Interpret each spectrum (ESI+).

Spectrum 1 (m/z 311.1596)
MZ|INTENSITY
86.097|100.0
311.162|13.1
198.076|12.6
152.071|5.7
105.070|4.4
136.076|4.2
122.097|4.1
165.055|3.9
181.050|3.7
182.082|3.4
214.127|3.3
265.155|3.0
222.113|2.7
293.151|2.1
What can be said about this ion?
Composition C15H23N2O5+; not identified further. Class: Carboxylic acids and derivatives. Retention 1.1 min.
Fragment ions: 311.162 precursor; 198.076 C9H12NO4+; 152.071 C8H10NO2+; 136.076 C8H10NO+; 122.097 C8H12N+; 105.070 C8H9+; 86.097 C5H12N+

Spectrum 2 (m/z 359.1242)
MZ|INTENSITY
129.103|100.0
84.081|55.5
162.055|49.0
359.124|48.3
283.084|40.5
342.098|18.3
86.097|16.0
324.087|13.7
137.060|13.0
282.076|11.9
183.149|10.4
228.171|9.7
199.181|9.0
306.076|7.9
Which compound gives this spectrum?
Best ion formula, uncertain: C18H19N2O6+. Retention 1.4 min.
Fragment ions: 359.124 precursor; 342.098 C18H16NO6+; 324.087 C18H14NO5+; 306.076 C18H12NO4+; 283.084 C16H13NO4+•; 282.076 C16H12NO4+; 162.055 C9H8NO2+; 137.060 C8H9O2+; 129.103 C6H13N2O+; 86.097 C5H12N+; 84.081 C5H10N+

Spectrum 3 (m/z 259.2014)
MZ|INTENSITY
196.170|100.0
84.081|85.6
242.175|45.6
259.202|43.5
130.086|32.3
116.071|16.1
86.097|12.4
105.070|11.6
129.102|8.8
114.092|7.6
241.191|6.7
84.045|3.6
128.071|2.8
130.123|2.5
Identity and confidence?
C13H27N2O3+; most likely C13H26N2O3 as [M+H]+. No structure assigned. Class: Carboxylic acids and derivatives. Retention 1.5 min.
Fragment ions: 259.202 precursor; 242.175 C13H24NO3+; 241.191 C13H25N2O2+; 196.170 C12H22NO+; 130.086 C6H12NO2+; 129.102 C6H13N2O+; 116.071 C5H10NO2+; 114.092 C6H12NO+; 105.070 C8H9+; 86.097 C5H12N+; 84.081 C5H10N+

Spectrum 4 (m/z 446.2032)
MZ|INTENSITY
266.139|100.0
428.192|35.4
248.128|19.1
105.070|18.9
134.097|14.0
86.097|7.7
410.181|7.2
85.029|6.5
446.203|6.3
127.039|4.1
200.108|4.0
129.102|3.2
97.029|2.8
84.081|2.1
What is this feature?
C20H32NO10+; most likely C20H31NO10 as [M+H]+. No structure assigned. Class: Organooxygen compounds. Retention 1.5 min.
Fragment ions: 446.203 precursor; 428.192 C20H30NO9+; 410.181 C20H28NO8+; 266.139 C14H20NO4+; 248.128 C14H18NO3+; 200.108 C13H14NO+; 134.097 C9H12N+; 127.039 C6H7O3+; 105.070 C8H9+; 86.097 C5H12N+; 85.029 C4H5O2+

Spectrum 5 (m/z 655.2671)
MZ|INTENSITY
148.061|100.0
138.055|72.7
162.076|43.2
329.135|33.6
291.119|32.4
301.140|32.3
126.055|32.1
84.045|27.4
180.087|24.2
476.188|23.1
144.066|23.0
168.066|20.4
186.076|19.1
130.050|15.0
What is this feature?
C25H43N4O16+; most likely C25H42N4O16 as [M+H]+. No structure assigned. Class: Saccharolipids. Retention 1.6 min.
Fragment ions: 476.188 C19H30N3O11+; 329.135 C14H21N2O7+; 301.140 C13H21N2O6+; 291.119 C11H19N2O7+; 186.076 C8H12NO4+; 180.087 C6H14NO5+; 168.066 C8H10NO3+; 162.076 C6H12NO4+; 148.061 C5H10NO4+; 144.066 C6H10NO3+; 138.055 C7H8NO2+; 130.050 C5H8NO3+; 126.055 C6H8NO2+; 84.045 C4H6NO+

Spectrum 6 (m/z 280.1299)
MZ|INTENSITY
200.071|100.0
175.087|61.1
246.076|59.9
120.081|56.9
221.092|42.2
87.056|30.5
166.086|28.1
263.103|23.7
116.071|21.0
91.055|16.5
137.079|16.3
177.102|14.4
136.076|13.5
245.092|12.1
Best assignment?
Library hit: asparaginyl-phenylalanine; C13H17N3O4; [M+H]+; NC(=O)CC(N)C(=O)NC(Cc1ccccc1)C(=O)O. Class: Organic acids and derivatives > Carboxylic acids and derivatives. Retention 1.6 min.
Fragment ions: 263.103 C13H15N2O4+; 245.092 C13H13N2O3+; 221.092 C11H13N2O3+ (*C(N)C(=O)NC(Cc1ccccc1)C(=O)O); 200.071 C12H10NO2+; 177.102 C10H13N2O+; 175.087 C10H11N2O+; 166.086 C9H12NO2+ (*NC(Cc1ccccc1)C(=O)O); 120.081 C8H10N+ phenylalanine immonium; 91.055 C7H7+ benzyl/tropylium; 87.056 C3H7N2O+

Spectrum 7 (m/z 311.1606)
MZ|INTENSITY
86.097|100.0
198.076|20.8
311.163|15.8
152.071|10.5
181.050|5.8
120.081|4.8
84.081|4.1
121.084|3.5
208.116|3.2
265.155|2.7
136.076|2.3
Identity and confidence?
Level 3: related to the [M+H]+ ion of Ile-Tyr, CCC(C)C(N)C(=O)NC(Cc1ccc(O)cc1)C(=O)O, with +O (+15.9949 Da). That gives C15H22N2O5 ([M+H]+). Most simply an extra oxygen (hydroxylated or oxidized form), position undetermined. The formula is firmer than the structure. Retention 1.7 min.
Fragment ions: 311.163 precursor; 265.155 C14H21N2O3+; 198.076 C9H12NO4+; 181.050 C9H9O4+; 152.071 C8H10NO2+; 136.076 C8H10NO+; 120.081 C8H10N+; 86.097 C5H12N+; 84.081 C5H10N+

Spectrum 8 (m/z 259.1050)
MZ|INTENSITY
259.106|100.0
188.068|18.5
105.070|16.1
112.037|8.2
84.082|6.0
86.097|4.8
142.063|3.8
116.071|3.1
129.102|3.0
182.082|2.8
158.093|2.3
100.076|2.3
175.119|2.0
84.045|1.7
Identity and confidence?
C12H16N2NaO3+; most likely C12H16N2O3 as [M+Na]+. No structure assigned. Class: Carboxylic acids and derivatives. Retention 1.8 min.
Fragment ions: 259.106 precursor; 188.068 C9H11NNaO2+; 182.082 C9H12NO3+; 142.063 C8H9NNa+; 129.102 C6H13N2O+; 116.071 C5H10NO2+; 112.037 C3H7NNaO2+; 105.070 C8H9+; 100.076 C5H10NO+; 86.097 C5H12N+; 84.082 C5H10N+; 84.045 C4H6NO+

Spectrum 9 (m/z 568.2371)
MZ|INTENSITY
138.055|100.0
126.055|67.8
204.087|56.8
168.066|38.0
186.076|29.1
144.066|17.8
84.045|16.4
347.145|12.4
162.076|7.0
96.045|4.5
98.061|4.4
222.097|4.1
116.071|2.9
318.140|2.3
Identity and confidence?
C22H38N3O14+; most likely C22H37N3O14 as [M+H]+. No structure assigned. Class: Organooxygen compounds. Retention 1.9 min.
Candidates for C22H37N3O14 [M+H]+, with the chance of each: (NAG)(NAM)-A, CC(=O)NC1C(OC2C(CO)OC(O)C(NC(C)=O)C2OC(C)C(=O)NC(C)C(=O)O)OC(CO)C(O)C1O, p=0.11; CC(=O)NC1C(O)OC(CO)C(OC2OC(CO)C(O)C(OC(C)C(=O)NC(C)C(=O)O)C2NC(C)=O)C1O (in silico), p=0.05; other, p=0.84
Fragment ions: 347.145 C14H23N2O8+; 222.097 C8H16NO6+; 204.087 C8H14NO5+; 186.076 C8H12NO4+; 168.066 C8H10NO3+; 162.076 C6H12NO4+; 144.066 C6H10NO3+; 138.055 C7H8NO2+; 126.055 C6H8NO2+; 98.061 C5H8NO+; 96.045 C5H6NO+; 84.045 C4H6NO+

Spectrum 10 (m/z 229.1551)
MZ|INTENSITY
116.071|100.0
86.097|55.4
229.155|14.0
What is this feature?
C11H21N2O3+; most likely C11H20N2O3 as [M+H]+. No structure assigned. Class: Carboxylic acids and derivatives. Retention 1.9 min.
Candidates for C11H20N2O3 [M+H]+, with the chance of each: H-Ile-Pro-OH, CCC(C)C(N)C(=O)N1CCCC1C(=O)O, p=0.29; Leucylproline, CC(C)CC(N)C(=O)N1CCCC1C(=O)O, p=0.17; other, p=0.54
Fragment ions: 229.155 precursor; 116.071 C5H10NO2+; 86.097 C5H12N+

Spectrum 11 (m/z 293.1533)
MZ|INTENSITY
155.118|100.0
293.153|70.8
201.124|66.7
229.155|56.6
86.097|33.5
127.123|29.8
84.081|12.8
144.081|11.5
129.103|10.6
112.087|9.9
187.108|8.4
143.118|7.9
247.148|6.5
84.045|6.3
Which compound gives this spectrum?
Ion C12H25N2O4S+; neutral C12H24N2O4S, RDBE 2; structure open. Retention 2.0 min.
Fragment ions: 293.153 precursor; 247.148 C11H23N2O2S+; 229.155 C11H21N2O3+; 201.124 C9H17N2O3+; 187.108 C8H15N2O3+; 155.118 C8H15N2O+; 144.081 C10H10N+; 143.118 C7H15N2O+; 129.103 C6H13N2O+; 127.123 C7H15N2+; 86.097 C5H12N+; 84.081 C5H10N+; 84.045 C4H6NO+

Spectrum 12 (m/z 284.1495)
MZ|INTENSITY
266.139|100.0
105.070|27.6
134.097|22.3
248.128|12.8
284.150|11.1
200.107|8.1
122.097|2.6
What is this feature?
C14H22NO5+; most likely C14H21NO5 as [M+H]+. No structure assigned. Retention 2.0 min.
Candidates for C14H21NO5 [M+H]+, with the chance of each: 3,4,5,6-tetrahydroxy-2-(2-phenylethylamino)hexanal, O=CC(NCCc1ccccc1)C(O)C(O)C(O)CO, p=0.14; OCC1OC(O)(CNCCc2ccccc2)C(O)C1O (in silico), p=0.05; OC1COC(O)(CNCCc2ccccc2)C(O)C1O (in silico), p=0.05; OCC1(O)OC(CNCCc2ccccc2)C(O)C1O, p=0.03; other, p=0.73
Fragment ions: 284.150 precursor; 266.139 C14H20NO4+; 248.128 C14H18NO3+; 200.107 C13H14NO+; 134.097 C9H12N+; 105.070 C8H9+

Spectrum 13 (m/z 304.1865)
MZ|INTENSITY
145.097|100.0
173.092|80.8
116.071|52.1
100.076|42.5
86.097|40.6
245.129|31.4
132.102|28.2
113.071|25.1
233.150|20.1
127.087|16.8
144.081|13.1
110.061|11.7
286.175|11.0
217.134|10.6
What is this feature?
C13H26N3O5+; most likely C13H25N3O5 as [M+H]+. No structure assigned. Retention 2.0 min.
Candidates for C13H25N3O5 [M+H]+, with the chance of each: Ala-Thr-Leu, CC(C)CC(NC(=O)C(NC(=O)C(C)N)C(C)O)C(=O)O, p=0.10; Thr-Ala-Leu, CC(C)CC(NC(=O)C(C)NC(=O)C(N)C(C)O)C(=O)O, p=0.06; Ala-Thr-Ile, CCC(C)C(NC(=O)C(NC(=O)C(C)N)C(C)O)C(=O)O, p=0.04; other, p=0.80
Fragment ions: 233.150 C10H21N2O4+; 173.092 C7H13N2O3+; 145.097 C6H13N2O2+; 144.081 C10H10N+; 132.102 C6H14NO2+; 127.087 C6H11N2O+; 116.071 C5H10NO2+; 113.071 C5H9N2O+; 110.061 C6H8NO+; 100.076 C5H10NO+; 86.097 C5H12N+

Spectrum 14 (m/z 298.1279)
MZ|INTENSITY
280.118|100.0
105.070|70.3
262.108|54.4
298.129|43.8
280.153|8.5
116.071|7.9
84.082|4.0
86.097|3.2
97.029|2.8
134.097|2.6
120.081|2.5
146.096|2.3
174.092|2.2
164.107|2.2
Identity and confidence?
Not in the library, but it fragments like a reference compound (OCC(O)CNCC(O)c1ccccc1) offset by +86.0004 = +C3H2O3. So [M+H]+ of C14H19NO6. Treat the relationship as a lead only. Retention 2.1 min.
Fragment ions: 298.129 precursor; 280.118 C14H18NO5+; 262.108 C14H16NO4+; 146.096 C10H12N+; 134.097 C9H12N+; 120.081 C8H10N+; 105.070 C8H9+

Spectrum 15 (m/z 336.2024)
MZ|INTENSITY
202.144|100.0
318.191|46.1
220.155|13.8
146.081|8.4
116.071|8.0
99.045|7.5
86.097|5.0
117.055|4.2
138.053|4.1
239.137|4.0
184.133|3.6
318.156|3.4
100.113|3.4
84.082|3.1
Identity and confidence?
Best formula C15H29NO7 as [M+H]+; not identified further. Retention 2.1 min.
Fragment ions: 318.191 C15H28NO6+; 220.155 C10H22NO4+; 202.144 C10H20NO3+; 146.081 C6H12NO3+; 117.055 C5H9O3+; 116.071 C5H10NO2+; 99.045 C5H7O2+; 86.097 C5H12N+

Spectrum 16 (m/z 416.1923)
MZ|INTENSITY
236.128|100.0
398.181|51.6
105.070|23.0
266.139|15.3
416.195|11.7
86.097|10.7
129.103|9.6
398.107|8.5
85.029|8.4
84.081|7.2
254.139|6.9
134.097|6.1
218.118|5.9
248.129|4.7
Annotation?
Best ion formula, uncertain: C19H30NO9+. Retention 2.1 min.
Fragment ions: 416.195 precursor; 398.181 C19H28NO8+; 266.139 C14H20NO4+; 254.139 C13H20NO4+; 248.129 C14H18NO3+; 236.128 C13H18NO3+; 218.118 C13H16NO2+; 134.097 C9H12N+; 105.070 C8H9+; 86.097 C5H12N+; 85.029 C4H5O2+; 84.081 C5H10N+

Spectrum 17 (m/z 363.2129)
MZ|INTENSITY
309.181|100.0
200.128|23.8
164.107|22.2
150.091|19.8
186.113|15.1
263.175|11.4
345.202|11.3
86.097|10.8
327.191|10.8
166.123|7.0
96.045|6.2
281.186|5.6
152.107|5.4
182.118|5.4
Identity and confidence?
C16H31N2O7+; most likely C16H30N2O7 as [M+H]+. No structure assigned. Retention 2.2 min.
Fragment ions: 345.202 C16H29N2O6+; 327.191 C16H27N2O5+; 309.181 C16H25N2O4+; 281.186 C15H25N2O3+; 263.175 C15H23N2O2+; 200.128 C10H18NO3+; 186.113 C9H16NO3+; 182.118 C10H16NO2+; 166.123 C10H16NO+; 164.107 C10H14NO+; 152.107 C9H14NO+; 150.091 C9H12NO+; 96.045 C5H6NO+; 86.097 C5H12N+

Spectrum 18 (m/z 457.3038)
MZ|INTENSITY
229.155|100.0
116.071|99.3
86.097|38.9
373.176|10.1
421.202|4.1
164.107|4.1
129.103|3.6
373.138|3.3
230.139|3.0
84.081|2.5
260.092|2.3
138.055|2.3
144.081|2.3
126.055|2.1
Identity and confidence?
Composition C22H41N4O6+; not identified further. Retention 2.2 min.
Fragment ions: 229.155 C11H21N2O3+; 164.107 C10H14NO+; 116.071 C5H10NO2+; 86.097 C5H12N+

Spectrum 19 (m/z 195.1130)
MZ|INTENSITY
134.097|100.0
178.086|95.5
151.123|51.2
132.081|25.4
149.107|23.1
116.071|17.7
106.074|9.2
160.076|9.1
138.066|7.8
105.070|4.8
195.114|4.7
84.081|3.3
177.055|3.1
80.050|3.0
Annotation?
Composition C10H15N2O2+; not identified further. Retention 2.4 min.
Fragment ions: 195.114 precursor; 178.086 C10H12NO2+; 160.076 C10H10NO+; 151.123 C9H15N2+; 149.107 C9H13N2+; 134.097 C9H12N+; 132.081 C9H10N+; 116.071 C5H10NO2+; 105.070 C8H9+

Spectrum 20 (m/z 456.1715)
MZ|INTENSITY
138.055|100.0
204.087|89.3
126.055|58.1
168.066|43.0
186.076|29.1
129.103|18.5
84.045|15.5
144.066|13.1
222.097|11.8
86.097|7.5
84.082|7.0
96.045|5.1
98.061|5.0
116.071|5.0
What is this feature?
C17H30NO13+; most likely C17H29NO13 as [M+H]+. No structure assigned. Class: Organooxygen compounds. Retention 2.4 min.
Fragment ions: 222.097 C8H16NO6+; 204.087 C8H14NO5+; 186.076 C8H12NO4+; 168.066 C8H10NO3+; 144.066 C6H10NO3+; 138.055 C7H8NO2+; 126.055 C6H8NO2+; 116.071 C5H10NO2+; 98.061 C5H8NO+; 96.045 C5H6NO+; 86.097 C5H12N+; 84.082 C5H10N+; 84.045 C4H6NO+

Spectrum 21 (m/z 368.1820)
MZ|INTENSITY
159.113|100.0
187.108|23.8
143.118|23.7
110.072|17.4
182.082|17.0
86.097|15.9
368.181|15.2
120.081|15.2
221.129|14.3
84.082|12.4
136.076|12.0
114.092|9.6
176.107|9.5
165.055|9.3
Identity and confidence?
C17H26N3O6+; most likely C17H25N3O6 as [M+H]+. No structure assigned. Retention 2.5 min.
Fragment ions: 368.181 precursor; 221.129 C12H17N2O2+; 187.108 C8H15N2O3+; 182.082 C9H12NO3+; 176.107 C11H14NO+; 165.055 C9H9O3+; 159.113 C7H15N2O2+; 143.118 C7H15N2O+; 136.076 C8H10NO+; 120.081 C8H10N+; 114.092 C6H12NO+; 110.072 C5H8N3+; 86.097 C5H12N+; 84.082 C5H10N+

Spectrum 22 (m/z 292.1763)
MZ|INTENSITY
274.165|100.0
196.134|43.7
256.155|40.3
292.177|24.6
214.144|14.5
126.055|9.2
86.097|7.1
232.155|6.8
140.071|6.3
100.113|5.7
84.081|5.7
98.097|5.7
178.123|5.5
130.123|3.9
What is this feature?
C13H26NO6+; most likely C13H25NO6 as [M+H]+. No structure assigned. Retention 2.5 min.
Fragment ions: 292.177 precursor; 274.165 C13H24NO5+; 256.155 C13H22NO4+; 232.155 C11H22NO4+; 214.144 C11H20NO3+; 196.134 C11H18NO2+; 178.123 C11H16NO+; 140.071 C7H10NO2+; 126.055 C6H8NO2+; 100.113 C6H14N+; 98.097 C6H12N+; 86.097 C5H12N+; 84.081 C5H10N+

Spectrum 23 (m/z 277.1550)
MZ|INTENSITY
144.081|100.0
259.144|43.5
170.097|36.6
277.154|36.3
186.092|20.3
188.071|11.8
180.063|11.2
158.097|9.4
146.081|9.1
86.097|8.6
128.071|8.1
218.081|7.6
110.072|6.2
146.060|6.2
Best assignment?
C15H21N2O3+; most likely C15H20N2O3 as [M+H]+. No structure assigned. Retention 2.5 min.
Fragment ions: 277.154 precursor; 259.144 C15H19N2O2+; 218.081 C12H12NO3+; 188.071 C11H10NO2+; 186.092 C12H12NO+; 170.097 C12H12N+; 158.097 C11H12N+; 146.081 C6H12NO3+; 146.060 C9H8NO+; 144.081 C10H10N+; 128.071 C6H10NO2+; 86.097 C5H12N+

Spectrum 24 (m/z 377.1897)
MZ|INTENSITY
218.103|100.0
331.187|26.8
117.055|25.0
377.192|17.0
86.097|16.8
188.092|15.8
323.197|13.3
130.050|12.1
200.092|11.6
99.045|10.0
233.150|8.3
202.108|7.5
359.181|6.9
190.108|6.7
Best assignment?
C16H29N2O8+; most likely C16H28N2O8 as [M+H]+. No structure assigned. Class: Carboxylic acids and derivatives. Retention 2.7 min.
Fragment ions: 377.192 precursor; 359.181 C16H27N2O7+; 331.187 C15H27N2O6+; 233.150 C10H21N2O4+; 218.103 C9H16NO5+; 202.108 C9H16NO4+; 200.092 C9H14NO4+; 190.108 C8H16NO4+; 188.092 C8H14NO4+; 130.050 C5H8NO3+; 117.055 C5H9O3+; 99.045 C5H7O2+; 86.097 C5H12N+

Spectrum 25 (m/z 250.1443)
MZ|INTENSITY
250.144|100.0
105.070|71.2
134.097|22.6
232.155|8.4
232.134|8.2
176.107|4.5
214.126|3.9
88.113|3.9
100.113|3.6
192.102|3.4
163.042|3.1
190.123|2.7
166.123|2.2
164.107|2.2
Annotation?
Best ion formula, uncertain: C14H20NO3+. Retention 2.7 min.
Fragment ions: 250.144 precursor; 232.134 C14H18NO2+; 192.102 C11H14NO2+; 176.107 C11H14NO+; 134.097 C9H12N+; 105.070 C8H9+; 100.113 C6H14N+; 88.113 C5H14N+

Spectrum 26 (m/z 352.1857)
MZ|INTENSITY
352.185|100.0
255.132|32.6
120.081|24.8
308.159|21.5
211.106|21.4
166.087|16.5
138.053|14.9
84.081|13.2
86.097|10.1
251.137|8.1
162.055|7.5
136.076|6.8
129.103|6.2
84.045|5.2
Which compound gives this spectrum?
C15H27N3NaO5+; most likely C15H27N3O5 as [M+Na]+. No structure assigned. Class: Carboxylic acids and derivatives. Retention 2.7 min.
Fragment ions: 352.185 precursor; 308.159 C13H23N3NaO4+; 255.132 C10H20N2NaO4+; 251.137 C11H20N2NaO3+; 211.106 C8H16N2NaO3+; 166.087 C9H12NO2+; 162.055 C9H8NO2+; 138.053 C5H9NNaO2+; 136.076 C8H10NO+; 129.103 C6H13N2O+; 120.081 C8H10N+; 86.097 C5H12N+; 84.081 C5H10N+; 84.045 C4H6NO+

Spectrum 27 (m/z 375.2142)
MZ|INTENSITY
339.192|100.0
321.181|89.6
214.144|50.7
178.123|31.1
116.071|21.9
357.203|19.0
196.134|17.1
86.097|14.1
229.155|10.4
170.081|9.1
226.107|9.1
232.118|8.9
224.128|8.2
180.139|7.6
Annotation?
C17H31N2O7+; most likely C17H30N2O7 as [M+H]+. No structure assigned. Class: Carboxylic acids and derivatives. Retention 2.8 min.
Fragment ions: 357.203 C17H29N2O6+; 339.192 C17H27N2O5+; 321.181 C17H25N2O4+; 232.118 C10H18NO5+; 229.155 C11H21N2O3+; 224.128 C12H18NO3+; 214.144 C11H20NO3+; 196.134 C11H18NO2+; 180.139 C11H18NO+; 178.123 C11H16NO+; 170.081 C8H12NO3+; 116.071 C5H10NO2+; 86.097 C5H12N+

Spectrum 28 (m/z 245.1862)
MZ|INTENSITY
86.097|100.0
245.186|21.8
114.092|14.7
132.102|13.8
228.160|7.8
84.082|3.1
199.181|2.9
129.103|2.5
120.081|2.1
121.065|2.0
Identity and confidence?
C12H25N2O3+; most likely C12H24N2O3 as [M+H]+. No structure assigned. Class: Carboxylic acids and derivatives. Retention 2.8 min.
Candidates for C12H24N2O3 [M+H]+, with the chance of each: 2-(6-aminohexanoylamino)-4-methylpentanoic acid, CC(C)CC(NC(=O)CCCCCN)C(=O)O, p=0.22; 2-(6-aminohexanoylamino)-3-methylpentanoic acid, CCC(C)C(NC(=O)CCCCCN)C(=O)O, p=0.08; N-(6-aminohexanoyl)-6-aminohexanoic acid, NCCCCCC(=O)NCCCCCC(=O)O, p=0.07; other, p=0.63
Fragment ions: 245.186 precursor; 228.160 C12H22NO3+; 132.102 C6H14NO2+; 114.092 C6H12NO+; 86.097 C5H12N+

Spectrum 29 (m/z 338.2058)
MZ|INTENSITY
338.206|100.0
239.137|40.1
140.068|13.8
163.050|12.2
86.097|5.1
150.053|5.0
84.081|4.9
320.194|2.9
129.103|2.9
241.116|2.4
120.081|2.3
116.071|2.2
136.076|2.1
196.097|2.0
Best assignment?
C15H29N3NaO4+; most likely C15H29N3O4 as [M+Na]+. No structure assigned. Retention 2.8 min.
Candidates for C15H29N3O4 [M+Na]+, with the chance of each: CC(C)C(N)C(=O)NC(C(=O)NC(C(=O)O)C(C)C)C(C)C, p=0.39; 2-[2-(2-aminopentanoylamino)pentanoylamino]pentanoic acid, CCCC(N)C(=O)NC(CCC)C(=O)NC(CCC)C(=O)O, p=0.12; other, p=0.49
Fragment ions: 338.206 precursor; 320.194 C15H27N3NaO3+; 241.116 C9H18N2NaO4+; 239.137 C10H20N2NaO3+; 196.097 C10H14NO3+; 163.050 C8H7N2O2+; 150.053 C6H9NNaO2+; 140.068 C5H11NNaO2+; 136.076 C8H10NO+; 129.103 C6H13N2O+; 120.081 C8H10N+; 116.071 C5H10NO2+; 86.097 C5H12N+; 84.081 C5H10N+

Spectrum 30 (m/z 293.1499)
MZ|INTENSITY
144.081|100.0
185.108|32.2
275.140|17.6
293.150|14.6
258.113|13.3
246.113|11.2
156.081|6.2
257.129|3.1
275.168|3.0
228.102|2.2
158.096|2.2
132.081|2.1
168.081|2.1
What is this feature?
C15H21N2O4+; most likely C15H20N2O4 as [M+H]+. No structure assigned. Retention 2.8 min.
Candidates for C15H20N2O4 [M+H]+, with the chance of each: 2-[2-(1H-indol-3-yl)ethylamino]oxane-3,4,5-triol, OC1COC(NCCc2c[nH]c3ccccc23)C(O)C1O, p=0.08; OCC(O)C(O)C(O)C1NCCc2c1[nH]c1ccccc21 (in silico), p=0.08; other, p=0.84
Fragment ions: 293.150 precursor; 275.140 C15H19N2O3+; 258.113 C15H16NO3+; 246.113 C14H16NO3+; 185.108 C12H13N2+; 156.081 C11H10N+; 144.081 C10H10N+

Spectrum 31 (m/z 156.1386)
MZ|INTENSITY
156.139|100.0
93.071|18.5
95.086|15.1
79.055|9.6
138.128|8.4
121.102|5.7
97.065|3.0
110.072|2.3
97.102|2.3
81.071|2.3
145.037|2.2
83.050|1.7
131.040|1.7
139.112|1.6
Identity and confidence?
Composition C9H18NO+; not identified further. Possibly formed in the source. Retention 2.9 min.
Fragment ions: 156.139 precursor; 139.112 C9H15O+; 138.128 C9H16N+; 121.102 C9H13+; 97.102 C7H13+; 97.065 C6H9O+; 95.086 C7H11+; 93.071 C7H9+; 83.050 C5H7O+; 81.071 C6H9+; 79.055 C6H7+

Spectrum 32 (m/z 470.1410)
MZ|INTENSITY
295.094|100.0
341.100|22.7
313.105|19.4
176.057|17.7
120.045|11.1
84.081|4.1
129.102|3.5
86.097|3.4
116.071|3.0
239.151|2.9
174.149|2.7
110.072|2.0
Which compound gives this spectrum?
C20H20N7O7+; most likely C20H19N7O7 as [M+H]+. No structure assigned. Class: Carboxylic acids and derivatives. Retention 2.9 min.
Candidates for C20H19N7O7 [M+H]+, with the chance of each: N=c1nc(O)c2nc(CN(C=O)c3ccc(C(=O)NC(CCC(=O)O)C(=O)O)cc3)cnc2[nH]1, p=0.45; other, p=0.55
Fragment ions: 341.100 C15H13N6O4+; 176.057 C7H6N5O+; 120.045 C7H6NO+; 84.081 C5H10N+

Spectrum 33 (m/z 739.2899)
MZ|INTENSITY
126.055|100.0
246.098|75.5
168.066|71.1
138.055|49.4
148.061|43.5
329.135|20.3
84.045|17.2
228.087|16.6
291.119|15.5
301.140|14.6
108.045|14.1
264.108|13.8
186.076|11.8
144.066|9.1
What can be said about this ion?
C29H47N4O18+; most likely C29H46N4O18 as [M+H]+. No structure assigned. Class: Carboxylic acids and derivatives. Retention 2.9 min.
Fragment ions: 301.140 C13H21N2O6+; 264.108 C10H18NO7+; 246.098 C10H16NO6+; 228.087 C10H14NO5+; 186.076 C8H12NO4+; 168.066 C8H10NO3+; 148.061 C5H10NO4+; 144.066 C6H10NO3+; 138.055 C7H8NO2+; 126.055 C6H8NO2+; 108.045 C6H6NO+; 84.045 C4H6NO+

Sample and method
Species: Mus musculus
Acquired on: Q Exactive
Preparation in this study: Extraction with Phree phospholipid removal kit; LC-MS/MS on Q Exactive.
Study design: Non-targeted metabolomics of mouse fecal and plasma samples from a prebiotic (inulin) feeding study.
This injection: treatment: inulin prebiotic; extract: Phree phospholipid removal kit; material: feces
Title: Plasma and Fecal Samples
